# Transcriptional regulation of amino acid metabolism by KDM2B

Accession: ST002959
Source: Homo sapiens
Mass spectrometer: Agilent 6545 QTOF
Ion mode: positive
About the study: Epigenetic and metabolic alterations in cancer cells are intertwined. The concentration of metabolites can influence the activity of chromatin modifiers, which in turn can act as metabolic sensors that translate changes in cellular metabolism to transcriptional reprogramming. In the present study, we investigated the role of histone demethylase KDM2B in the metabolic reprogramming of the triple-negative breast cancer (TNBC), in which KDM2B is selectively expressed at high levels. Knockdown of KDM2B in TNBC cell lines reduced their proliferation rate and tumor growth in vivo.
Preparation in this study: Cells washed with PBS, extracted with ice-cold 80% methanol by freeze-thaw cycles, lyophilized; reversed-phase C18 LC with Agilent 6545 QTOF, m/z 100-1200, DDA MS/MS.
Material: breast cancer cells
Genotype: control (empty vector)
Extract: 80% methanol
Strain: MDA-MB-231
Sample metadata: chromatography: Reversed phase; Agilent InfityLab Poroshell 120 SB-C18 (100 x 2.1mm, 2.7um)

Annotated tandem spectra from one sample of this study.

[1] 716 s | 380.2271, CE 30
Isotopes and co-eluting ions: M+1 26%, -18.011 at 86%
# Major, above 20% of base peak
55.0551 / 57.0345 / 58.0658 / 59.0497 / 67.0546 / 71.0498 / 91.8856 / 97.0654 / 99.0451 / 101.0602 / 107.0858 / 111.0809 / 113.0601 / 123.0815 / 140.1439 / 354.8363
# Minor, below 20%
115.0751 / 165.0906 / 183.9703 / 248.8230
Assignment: The ion is C17H34NO8+.
Fragment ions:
- 165.0906 = C10H13O2+
- 123.0815 = C8H11O+
- 115.0751 = C6H11O2+
- 113.0601 = C6H9O2+
- 111.0809 = C7H11O+
- 107.0858 = C8H11+
- 101.0602 = C5H9O2+
- 99.0451 = C5H7O2+
- 97.0654 = C6H9O+
- 71.0498 = C4H7O+
- 67.0546 = C5H7+
- 59.0497 = C3H7O+
- 57.0345 = C3H5O+
- 55.0551 = C4H7+

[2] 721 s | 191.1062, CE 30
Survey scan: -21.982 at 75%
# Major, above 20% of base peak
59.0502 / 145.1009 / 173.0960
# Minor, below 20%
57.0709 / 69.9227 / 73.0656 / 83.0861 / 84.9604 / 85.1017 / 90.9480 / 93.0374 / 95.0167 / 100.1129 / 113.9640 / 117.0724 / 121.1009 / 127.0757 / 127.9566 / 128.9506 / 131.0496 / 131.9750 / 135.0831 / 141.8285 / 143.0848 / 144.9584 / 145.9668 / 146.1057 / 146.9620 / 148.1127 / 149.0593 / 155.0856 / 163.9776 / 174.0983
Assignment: The ion is C12H15O2+.
Fragment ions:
- 173.0960 = C12H13O+
- 145.1009 = C11H13+
- 131.0496 = C9H7O+
- 73.0656 = C4H9O+
- 59.0502 = C3H7O+
- 57.0709 = C4H9+
Candidates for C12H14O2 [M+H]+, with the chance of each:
- Butylphthalide, CCCCC1OC(=O)c2ccccc21: 0.26
- 12-oxatricyclo[4.4.3.01,6]trideca-3,8-dien-11-one, O=C1OCC23CC=CCC12CC=CC3: 0.05
- 3-methyl-6-phenyloxan-2-one, CC1CCC(c2ccccc2)OC1=O: 0.05
- other: 0.64

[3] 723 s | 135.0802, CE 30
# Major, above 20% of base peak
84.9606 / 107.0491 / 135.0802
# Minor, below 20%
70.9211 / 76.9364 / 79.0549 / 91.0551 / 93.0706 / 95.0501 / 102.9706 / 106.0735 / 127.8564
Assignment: The ion is C9H11O+.
Fragment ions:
- 135.0802 = C9H11O+ precursor
- 107.0491 = C7H7O+
- 95.0501 = C6H7O+
- 93.0706 = C7H9+
- 91.0551 = C7H7+
- 79.0549 = C6H7+

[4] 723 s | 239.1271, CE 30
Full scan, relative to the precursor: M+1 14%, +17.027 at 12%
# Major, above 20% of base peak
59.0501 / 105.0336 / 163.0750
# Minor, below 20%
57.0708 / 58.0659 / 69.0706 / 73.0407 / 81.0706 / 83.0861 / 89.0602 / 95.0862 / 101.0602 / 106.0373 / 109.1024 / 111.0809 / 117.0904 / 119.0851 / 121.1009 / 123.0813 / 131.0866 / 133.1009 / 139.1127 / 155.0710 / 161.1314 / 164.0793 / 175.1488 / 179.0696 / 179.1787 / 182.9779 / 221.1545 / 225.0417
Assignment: Ion C13H19O4+, likely [M+H]+ of C13H18O4; structure open.
Fragment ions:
- 163.0750 = C10H11O2+
- 155.0710 = C8H11O3+
- 133.1009 = C10H13+
- 131.0866 = C10H11+
- 123.0813 = C8H11O+
- 121.1009 = C9H13+
- 109.1024 = C8H13+
- 105.0336 = C7H5O+
- 101.0602 = C5H9O2+
- 95.0862 = C7H11+
- 89.0602 = C4H9O2+
- 81.0706 = C6H9+
- 59.0501 = C3H7O+
- 57.0708 = C4H9+
Candidates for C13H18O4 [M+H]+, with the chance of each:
- 2-[2-(2-methoxyethoxy)ethoxy]-1-phenylethanone, COCCOCCOCC(=O)c1ccccc1: 0.14
- 1-(2-hydroxypropoxy)propan-2-yl benzoate, CC(O)COCC(C)OC(=O)c1ccccc1: 0.09
- other: 0.77

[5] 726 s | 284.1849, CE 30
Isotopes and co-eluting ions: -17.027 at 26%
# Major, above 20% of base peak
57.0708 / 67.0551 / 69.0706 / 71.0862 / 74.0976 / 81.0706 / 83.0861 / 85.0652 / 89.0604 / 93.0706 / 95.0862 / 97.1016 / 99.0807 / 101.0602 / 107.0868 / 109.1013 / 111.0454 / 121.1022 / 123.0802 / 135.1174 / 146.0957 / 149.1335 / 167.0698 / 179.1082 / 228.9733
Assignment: The ion is C15H26NO4+.
Fragment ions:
- 179.1082 = C11H15O2+
- 149.1335 = C11H17+
- 135.1174 = C10H15+
- 123.0802 = C8H11O+
- 121.1022 = C9H13+
- 111.0454 = C6H7O2+
- 109.1013 = C8H13+
- 107.0868 = C8H11+
- 101.0602 = C5H9O2+
- 99.0807 = C6H11O+
- 97.1016 = C7H13+
- 95.0862 = C7H11+
- 93.0706 = C7H9+
- 85.0652 = C5H9O+
- 83.0861 = C6H11+
- 81.0706 = C6H9+
- 71.0862 = C5H11+
- 69.0706 = C5H9+
- 67.0551 = C5H7+
- 57.0708 = C4H9+

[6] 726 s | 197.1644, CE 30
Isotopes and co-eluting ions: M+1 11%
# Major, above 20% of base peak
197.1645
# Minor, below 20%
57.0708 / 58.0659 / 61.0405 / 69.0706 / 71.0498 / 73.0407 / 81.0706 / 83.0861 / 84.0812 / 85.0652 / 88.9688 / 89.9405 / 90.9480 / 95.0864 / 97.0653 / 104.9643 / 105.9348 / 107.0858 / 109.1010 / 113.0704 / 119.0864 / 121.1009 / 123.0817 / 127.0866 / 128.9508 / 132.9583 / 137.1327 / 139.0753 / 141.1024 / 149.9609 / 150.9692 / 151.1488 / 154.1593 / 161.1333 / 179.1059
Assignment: Ion C11H21N2O+, likely [M+H]+ of C11H20N2O; structure open.
Fragment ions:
- 197.1645 = C11H21N2O+ precursor
- 154.1593 = C10H20N+
- 141.1024 = C7H13N2O+
- 137.1327 = C10H17+
- 127.0866 = C6H11N2O+
- 123.0817 = C8H11O+
- 121.1009 = C9H13+
- 119.0864 = C9H11+
- 113.0704 = C5H9N2O+
- 109.1010 = C8H13+
- 107.0858 = C8H11+
- 97.0653 = C6H9O+
- 95.0864 = C7H11+
- 85.0652 = C5H9O+
- 84.0812 = C5H10N+
- 83.0861 = C6H11+
- 81.0706 = C6H9+
- 73.0407 = C2H5N2O+
- 71.0498 = C4H7O+
- 69.0706 = C5H9+
- 58.0659 = C3H8N+
- 57.0708 = C4H9+
Candidates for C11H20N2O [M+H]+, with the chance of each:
- CC(C)=CCCC(C)=CCNC(N)=O (in silico): 0.06
- 7,7,9-trimethyl-1-oxa-3-azaspiro[4.5]dec-2-en-2-amine, CC1CC(C)(C)CC2(CN=C(N)O2)C1: 0.05
- other: 0.89

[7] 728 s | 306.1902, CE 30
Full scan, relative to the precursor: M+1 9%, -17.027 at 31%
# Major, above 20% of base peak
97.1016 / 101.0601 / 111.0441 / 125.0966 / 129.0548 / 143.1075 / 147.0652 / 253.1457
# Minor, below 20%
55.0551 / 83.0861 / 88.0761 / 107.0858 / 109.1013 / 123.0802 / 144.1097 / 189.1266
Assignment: The ion is C14H28NO6+.
Fragment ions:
- 147.0652 = C6H11O4+
- 143.1075 = C8H15O2+
- 129.0548 = C6H9O3+
- 125.0966 = C8H13O+
- 123.0802 = C8H11O+
- 111.0441 = C6H7O2+
- 109.1013 = C8H13+
- 107.0858 = C8H11+
- 101.0601 = C5H9O2+
- 97.1016 = C7H13+
- 83.0861 = C6H11+
- 55.0551 = C4H7+

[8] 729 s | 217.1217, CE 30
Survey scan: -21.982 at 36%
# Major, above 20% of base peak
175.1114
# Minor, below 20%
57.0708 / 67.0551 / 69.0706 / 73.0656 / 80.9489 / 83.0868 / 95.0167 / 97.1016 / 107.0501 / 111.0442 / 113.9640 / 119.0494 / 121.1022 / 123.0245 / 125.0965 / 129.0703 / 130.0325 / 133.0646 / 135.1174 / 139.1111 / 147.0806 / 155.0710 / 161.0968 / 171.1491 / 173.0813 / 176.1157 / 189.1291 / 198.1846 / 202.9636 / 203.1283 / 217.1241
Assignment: The ion is C14H17O2+.
Fragment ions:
- 217.1241 = C14H17O2+ precursor
- 175.1114 = C12H15O+
- 161.0968 = C11H13O+
- 147.0806 = C10H11O+
- 133.0646 = C9H9O+
- 125.0965 = C8H13O+
- 119.0494 = C8H7O+
- 111.0442 = C6H7O2+
- 97.1016 = C7H13+
- 57.0708 = C4H9+

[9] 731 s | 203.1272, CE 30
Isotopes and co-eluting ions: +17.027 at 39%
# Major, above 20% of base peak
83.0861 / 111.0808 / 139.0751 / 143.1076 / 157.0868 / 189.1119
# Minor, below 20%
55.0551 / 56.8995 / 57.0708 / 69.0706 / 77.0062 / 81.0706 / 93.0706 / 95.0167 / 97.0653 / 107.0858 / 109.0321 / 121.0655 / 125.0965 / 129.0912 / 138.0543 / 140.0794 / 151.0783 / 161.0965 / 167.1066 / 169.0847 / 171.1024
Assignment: Ion C10H19O4+, likely [M+H]+ of C10H18O4; structure open. Class: Fatty Acyls.
Fragment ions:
- 189.1119 = C9H17O4+
- 171.1024 = C9H15O3+
- 167.1066 = C10H15O2+
- 157.0868 = C8H13O3+
- 143.1076 = C8H15O2+
- 139.0751 = C8H11O2+
- 129.0912 = C7H13O2+
- 125.0965 = C8H13O+
- 121.0655 = C8H9O+
- 111.0808 = C7H11O+
- 97.0653 = C6H9O+
- 93.0706 = C7H9+
- 83.0861 = C6H11+
- 81.0706 = C6H9+
- 69.0706 = C5H9+
- 57.0708 = C4H9+
- 55.0551 = C4H7+
Candidates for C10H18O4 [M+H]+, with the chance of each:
- 8-ethoxy-8-oxooctanoic acid, CCOC(=O)CCCCCCC(=O)O: 0.18
- Dimethyl suberate, COC(=O)CCCCCCC(=O)OC: 0.13
- Sebacic acid, O=C(O)CCCCCCCCC(=O)O: 0.09
- COC(=O)CCCCCCCC(=O)O: 0.08
- other: 0.52

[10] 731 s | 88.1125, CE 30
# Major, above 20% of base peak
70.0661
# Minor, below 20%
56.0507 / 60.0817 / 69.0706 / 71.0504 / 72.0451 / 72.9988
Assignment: Unassigned.

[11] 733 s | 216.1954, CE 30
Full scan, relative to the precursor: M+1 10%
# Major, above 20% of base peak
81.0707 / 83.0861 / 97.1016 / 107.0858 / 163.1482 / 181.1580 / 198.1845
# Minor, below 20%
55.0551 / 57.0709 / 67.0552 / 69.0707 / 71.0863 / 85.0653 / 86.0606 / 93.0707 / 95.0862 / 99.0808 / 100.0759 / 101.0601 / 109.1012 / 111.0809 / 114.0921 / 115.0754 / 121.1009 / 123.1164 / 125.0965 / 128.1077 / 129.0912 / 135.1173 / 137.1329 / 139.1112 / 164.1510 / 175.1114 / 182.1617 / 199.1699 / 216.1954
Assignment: The ion is C12H26NO2+.
Fragment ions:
- 216.1954 = C12H26NO2+ precursor
- 163.1482 = C12H19+
- 135.1173 = C10H15+
- 123.1164 = C9H15+
- 121.1009 = C9H13+
- 115.0754 = C6H11O2+
- 114.0921 = C6H12NO+
- 111.0809 = C7H11O+
- 109.1012 = C8H13+
- 107.0858 = C8H11+
- 100.0759 = C5H10NO+
- 97.1016 = C7H13+
- 95.0862 = C7H11+
- 93.0707 = C7H9+
- 85.0653 = C5H9O+
- 83.0861 = C6H11+
- 81.0707 = C6H9+
- 71.0863 = C5H11+
- 69.0707 = C5H9+
- 67.0552 = C5H7+
- 57.0709 = C4H9+
- 55.0551 = C4H7+

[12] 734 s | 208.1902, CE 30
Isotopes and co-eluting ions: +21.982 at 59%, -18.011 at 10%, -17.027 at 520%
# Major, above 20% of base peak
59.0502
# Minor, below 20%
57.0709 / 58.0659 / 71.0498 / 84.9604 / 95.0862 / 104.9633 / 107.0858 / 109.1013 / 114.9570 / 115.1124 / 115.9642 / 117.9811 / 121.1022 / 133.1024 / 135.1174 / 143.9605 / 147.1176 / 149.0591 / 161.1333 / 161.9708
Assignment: Ion C10H26NO3+, likely [M+NH4]+ of C10H22O3; structure open. Class: Organooxygen compounds.
Fragment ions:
- 115.1124 = C7H15O+
- 109.1013 = C8H13+
- 95.0862 = C7H11+
- 59.0502 = C3H7O+
- 57.0709 = C4H9+
Candidates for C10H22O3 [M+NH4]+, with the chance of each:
- 1-(1-butoxypropan-2-yloxy)propan-2-ol, CCCCOCC(C)OCC(C)O: 0.16
- other: 0.84

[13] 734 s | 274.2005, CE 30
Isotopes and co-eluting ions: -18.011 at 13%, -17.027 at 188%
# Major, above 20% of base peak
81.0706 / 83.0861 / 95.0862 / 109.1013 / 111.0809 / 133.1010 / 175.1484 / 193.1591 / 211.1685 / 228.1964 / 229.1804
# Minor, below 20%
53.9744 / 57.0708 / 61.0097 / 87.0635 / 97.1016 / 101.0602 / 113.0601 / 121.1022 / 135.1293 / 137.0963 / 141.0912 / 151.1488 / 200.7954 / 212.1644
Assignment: The ion is C14H28NO4+.
Fragment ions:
- 229.1804 = C13H25O3+
- 228.1964 = C13H26NO2+
- 212.1644 = C12H22NO2+
- 193.1591 = C13H21O+
- 175.1484 = C13H19+
- 151.1488 = C11H19+
- 141.0912 = C8H13O2+
- 137.0963 = C9H13O+
- 133.1010 = C10H13+
- 121.1022 = C9H13+
- 113.0601 = C6H9O2+
- 111.0809 = C7H11O+
- 109.1013 = C8H13+
- 101.0602 = C5H9O2+
- 97.1016 = C7H13+
- 95.0862 = C7H11+
- 83.0861 = C6H11+
- 81.0706 = C6H9+
- 57.0708 = C4H9+

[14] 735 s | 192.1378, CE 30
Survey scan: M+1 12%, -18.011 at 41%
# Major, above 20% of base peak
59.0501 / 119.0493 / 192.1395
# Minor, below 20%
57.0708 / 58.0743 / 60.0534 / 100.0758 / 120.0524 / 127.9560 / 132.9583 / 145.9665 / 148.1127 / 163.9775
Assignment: The ion is C12H18NO+. Class: Benzene and substituted derivatives.
Fragment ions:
- 192.1395 = C12H18NO+ precursor
- 119.0493 = C8H7O+
- 100.0758 = C5H10NO+
- 59.0501 = C3H7O+
- 57.0708 = C4H9+

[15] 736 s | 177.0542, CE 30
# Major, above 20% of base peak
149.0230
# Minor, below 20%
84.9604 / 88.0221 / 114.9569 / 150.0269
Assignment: The ion is C10H9O3+. May be an in-source fragment.
Fragment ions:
- 149.0230 = C8H5O3+

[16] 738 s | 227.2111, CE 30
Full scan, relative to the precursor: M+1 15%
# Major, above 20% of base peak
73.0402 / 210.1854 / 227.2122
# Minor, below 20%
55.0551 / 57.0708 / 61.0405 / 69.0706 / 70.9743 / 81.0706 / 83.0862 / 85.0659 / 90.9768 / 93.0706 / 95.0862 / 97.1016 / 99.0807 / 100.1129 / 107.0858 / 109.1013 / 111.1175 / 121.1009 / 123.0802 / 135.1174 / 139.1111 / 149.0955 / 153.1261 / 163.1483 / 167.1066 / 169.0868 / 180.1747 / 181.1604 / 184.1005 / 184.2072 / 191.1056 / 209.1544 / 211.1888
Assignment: Ion C13H27N2O+, likely [M+H]+ of C13H26N2O; structure open.
Fragment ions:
- 227.2122 = C13H27N2O+ precursor
- 210.1854 = C13H24NO+
- 184.2072 = C12H26N+
- 163.1483 = C12H19+
- 135.1174 = C10H15+
- 123.0802 = C8H11O+
- 121.1009 = C9H13+
- 111.1175 = C8H15+
- 109.1013 = C8H13+
- 107.0858 = C8H11+
- 97.1016 = C7H13+
- 95.0862 = C7H11+
- 93.0706 = C7H9+
- 83.0862 = C6H11+
- 81.0706 = C6H9+
- 73.0402 = C2H5N2O+
- 69.0706 = C5H9+
- 57.0708 = C4H9+

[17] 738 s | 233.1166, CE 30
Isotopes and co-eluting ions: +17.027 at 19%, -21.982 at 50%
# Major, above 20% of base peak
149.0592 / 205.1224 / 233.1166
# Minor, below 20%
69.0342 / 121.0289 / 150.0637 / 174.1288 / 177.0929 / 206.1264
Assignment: The ion is C14H17O3+. This ion alone may not settle the call.
Fragment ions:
- 233.1166 = C14H17O3+ precursor
- 205.1224 = C13H17O2+
- 69.0342 = C4H5O+

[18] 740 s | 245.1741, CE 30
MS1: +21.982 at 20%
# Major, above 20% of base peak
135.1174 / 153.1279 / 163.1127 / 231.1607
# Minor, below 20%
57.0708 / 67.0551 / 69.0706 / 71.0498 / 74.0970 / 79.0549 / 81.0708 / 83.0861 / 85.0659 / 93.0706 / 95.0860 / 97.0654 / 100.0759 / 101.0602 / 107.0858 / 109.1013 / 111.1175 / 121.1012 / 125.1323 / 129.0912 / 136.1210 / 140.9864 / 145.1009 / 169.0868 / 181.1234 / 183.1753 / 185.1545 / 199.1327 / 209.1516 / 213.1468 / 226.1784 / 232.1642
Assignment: Ion C13H25O4+, likely [M+H]+ of C13H24O4; structure open. Class: Fatty Acyls.
Fragment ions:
- 231.1607 = C12H23O4+
- 185.1545 = C11H21O2+
- 181.1234 = C11H17O2+
- 163.1127 = C11H15O+
- 153.1279 = C10H17O+
- 145.1009 = C11H13+
- 135.1174 = C10H15+
- 125.1323 = C9H17+
- 121.1012 = C9H13+
- 111.1175 = C8H15+
- 109.1013 = C8H13+
- 107.0858 = C8H11+
- 97.0654 = C6H9O+
- 95.0860 = C7H11+
- 93.0706 = C7H9+
- 85.0659 = C5H9O+
- 83.0861 = C6H11+
- 81.0708 = C6H9+
- 71.0498 = C4H7O+
- 69.0706 = C5H9+
- 67.0551 = C5H7+
- 57.0708 = C4H9+
Candidates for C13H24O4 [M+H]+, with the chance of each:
- Dimethyl undecanedioate, COC(=O)CCCCCCCCCC(=O)OC: 0.14
- 12-methoxy-12-oxododecanoic acid, COC(=O)CCCCCCCCCCC(=O)O: 0.04
- other: 0.82
